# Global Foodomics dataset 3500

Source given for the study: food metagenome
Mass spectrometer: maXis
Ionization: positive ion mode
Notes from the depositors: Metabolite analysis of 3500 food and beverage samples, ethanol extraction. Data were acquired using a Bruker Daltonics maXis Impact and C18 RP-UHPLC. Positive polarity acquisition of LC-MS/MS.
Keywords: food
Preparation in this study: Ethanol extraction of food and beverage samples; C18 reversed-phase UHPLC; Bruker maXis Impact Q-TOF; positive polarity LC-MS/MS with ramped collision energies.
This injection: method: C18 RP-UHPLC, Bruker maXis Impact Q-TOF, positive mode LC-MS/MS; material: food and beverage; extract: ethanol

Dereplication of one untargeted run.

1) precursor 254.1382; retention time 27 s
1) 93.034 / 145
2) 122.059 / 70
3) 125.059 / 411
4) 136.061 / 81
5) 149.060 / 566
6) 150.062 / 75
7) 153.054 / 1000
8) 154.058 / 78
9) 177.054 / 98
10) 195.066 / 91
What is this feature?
Composition C13H20NO4+; not identified further. (p = 0.99).
Peak assignments: 93.034 = C6H5O+; 122.059 = C7H8NO+; 125.059 = C7H9O2+; 136.061 = C4H10NO4+; 149.060 = C9H9O2+; 153.054 = C8H9O3+; 177.054 = C10H9O3+ loss of C3H11NO; 195.066 = C10H11O4+ loss of C3H9N

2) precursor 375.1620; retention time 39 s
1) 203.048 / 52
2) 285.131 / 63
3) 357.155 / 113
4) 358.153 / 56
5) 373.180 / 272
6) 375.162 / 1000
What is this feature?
Unknown.

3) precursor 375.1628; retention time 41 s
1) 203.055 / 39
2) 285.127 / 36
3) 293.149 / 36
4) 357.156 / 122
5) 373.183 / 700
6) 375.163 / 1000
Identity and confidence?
No annotation.

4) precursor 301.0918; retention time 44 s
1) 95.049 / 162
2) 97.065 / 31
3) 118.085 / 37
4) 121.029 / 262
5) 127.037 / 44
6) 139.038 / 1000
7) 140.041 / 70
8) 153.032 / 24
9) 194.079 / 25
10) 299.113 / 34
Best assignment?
Ion C13H17O8+, likely [M+H]+ of C13H16O8; structure open. (p = 0.96).
Chance of each structure for C13H16O8 [M+H]+: Benzoic acid + 1O, O-Hex, O=C(O)c1ccc(OC2OC(CO)C(O)C(O)C2O)cc1 (0.10); 1-(4-Hydroxybenzoyl)glucose, O=C(OC1OC(CO)C(O)C(O)C1O)c1ccc(O)cc1 (0.09); not listed (0.81)
Peak assignments: 95.049 = C6H7O+; 121.029 = C7H5O2+; 139.038 = C7H7O3+

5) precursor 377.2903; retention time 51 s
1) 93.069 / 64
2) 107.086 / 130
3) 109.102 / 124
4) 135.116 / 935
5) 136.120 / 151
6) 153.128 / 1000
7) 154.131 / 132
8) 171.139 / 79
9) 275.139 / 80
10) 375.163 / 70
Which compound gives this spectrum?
Composition C20H41O6+; not identified further. (p = 1.00).
Chance of each structure for C10H20O3 [2M+H]+: p-Menthane-1,2,8-triol, CC(C)(O)C1CCC(C)(O)C(O)C1 (0.17); Mullilam diol, CC(C)C1(O)CCC(C)(O)C(O)C1 (0.07); 4-(2-hydroxypropan-2-yl)-1-methylcyclohexane-1,3-diol, CC1(O)CCC(C(C)(C)O)C(O)C1 (0.03); not listed (0.73)
Peak assignments: 93.069 = C7H9+; 107.086 = C8H11+; 109.102 = C8H13+; 171.139 = C10H19O2+

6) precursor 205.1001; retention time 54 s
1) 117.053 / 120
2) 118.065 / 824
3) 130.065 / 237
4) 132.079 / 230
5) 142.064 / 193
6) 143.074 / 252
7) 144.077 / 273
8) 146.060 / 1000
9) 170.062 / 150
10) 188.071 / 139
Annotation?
Composition C11H13N2O2+; not identified further. Class: Indoles and derivatives. (p = 0.92).
Chance of each structure for C11H12N2O2 [M+H]+: Tryptophan, NC(Cc1c[nH]c2ccccc12)C(=O)O (0.23); not listed (0.77)
Peak assignments: 118.065 = C8H8N+ loss of C3H5NO2; 130.065 = C9H8N+ loss of C2H5NO2; 142.064 = C10H8N+ loss of CH5NO2; 146.060 = C9H8NO+ loss of C2H5NO; 188.071 = C11H10NO2+ loss of NH3

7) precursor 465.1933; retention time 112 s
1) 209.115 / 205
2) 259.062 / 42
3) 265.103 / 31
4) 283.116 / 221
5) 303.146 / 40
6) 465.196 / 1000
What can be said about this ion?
Unassigned.

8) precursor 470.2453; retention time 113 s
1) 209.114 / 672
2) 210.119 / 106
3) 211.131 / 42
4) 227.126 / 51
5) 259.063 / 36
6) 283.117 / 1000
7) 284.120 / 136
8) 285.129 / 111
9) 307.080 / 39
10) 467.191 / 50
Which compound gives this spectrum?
No confident match or formula.

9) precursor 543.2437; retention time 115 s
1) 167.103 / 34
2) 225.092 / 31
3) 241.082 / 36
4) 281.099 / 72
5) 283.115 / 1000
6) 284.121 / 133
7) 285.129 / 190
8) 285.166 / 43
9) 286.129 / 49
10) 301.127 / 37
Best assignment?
Unassigned.

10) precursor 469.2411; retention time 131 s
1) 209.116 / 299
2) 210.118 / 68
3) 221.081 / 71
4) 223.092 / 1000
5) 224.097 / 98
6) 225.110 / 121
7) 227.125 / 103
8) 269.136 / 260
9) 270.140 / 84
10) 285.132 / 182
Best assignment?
Not annotated.

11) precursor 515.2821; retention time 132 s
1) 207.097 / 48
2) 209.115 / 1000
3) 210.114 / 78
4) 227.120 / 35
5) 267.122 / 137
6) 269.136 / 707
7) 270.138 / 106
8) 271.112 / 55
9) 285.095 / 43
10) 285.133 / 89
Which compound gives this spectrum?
No annotation.

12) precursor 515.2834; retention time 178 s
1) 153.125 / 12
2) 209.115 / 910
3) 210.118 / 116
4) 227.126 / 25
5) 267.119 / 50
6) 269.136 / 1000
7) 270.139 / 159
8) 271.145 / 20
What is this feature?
No annotation.
